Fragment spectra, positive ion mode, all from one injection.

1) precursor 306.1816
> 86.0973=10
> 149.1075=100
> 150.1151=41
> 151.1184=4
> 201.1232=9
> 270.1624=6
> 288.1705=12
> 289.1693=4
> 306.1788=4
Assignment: Ion formula probably C16H24N3O3+. This ion alone may not settle the call. Observed at 0.7 min.

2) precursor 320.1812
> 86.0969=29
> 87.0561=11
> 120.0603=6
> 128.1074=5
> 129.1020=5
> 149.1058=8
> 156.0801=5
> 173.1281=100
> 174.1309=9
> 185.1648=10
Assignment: Fragment formulas: 173.1281 C8H17N2O2+, 86.0969 C5H12N+. Ion C13H26N3O6+, likely [M+H]+ of C13H25N3O6; structure open. Observed at 0.8 min.

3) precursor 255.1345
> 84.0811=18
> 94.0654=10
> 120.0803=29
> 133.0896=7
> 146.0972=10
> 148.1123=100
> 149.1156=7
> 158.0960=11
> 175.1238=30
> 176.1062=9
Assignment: Peaks explained: 175.1238 C11H15N2+, 148.1123 C10H14N+. Ion C12H19N2O4+, likely [M+H]+ of C12H18N2O4; structure open. Observed at 1.1 min.
Ranked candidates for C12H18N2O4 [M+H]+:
pyrraline, NC(CCCCn1c(C=O)ccc1CO)C(=O)O (0.30)
other (0.70)

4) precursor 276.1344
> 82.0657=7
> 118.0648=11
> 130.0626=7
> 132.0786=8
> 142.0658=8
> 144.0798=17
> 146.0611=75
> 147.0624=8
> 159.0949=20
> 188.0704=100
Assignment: Main product ions: 188.0704 C11H10NO2+, 146.0611 C9H8NO+, 118.0648 C8H8N+. Ion C14H18N3O3+, likely [M+H]+ of C14H17N3O3; structure open. Class: Carboxylic acids and derivatives. Observed at 2.2 min.
Ranked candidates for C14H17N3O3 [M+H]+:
Alanyl-tryptophan, CC(N)C(=O)NC(Cc1c[nH]c2ccccc12)C(=O)O (0.54)
other (0.46)

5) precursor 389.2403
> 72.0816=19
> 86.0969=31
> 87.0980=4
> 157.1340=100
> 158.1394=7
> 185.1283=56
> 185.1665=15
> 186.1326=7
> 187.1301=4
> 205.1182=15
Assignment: Assigned ions: 185.1283 C9H17N2O2+, 157.1340 C8H17N2O+. Ion C17H33N4O6+, likely [M+H]+ of C17H32N4O6; structure open. Observed at 2.3 min.

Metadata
Organism: Acinonyx jubatus
MS platform: maXis
Health: healthy
Treatment: Special Beef diet
Material: feces
Study: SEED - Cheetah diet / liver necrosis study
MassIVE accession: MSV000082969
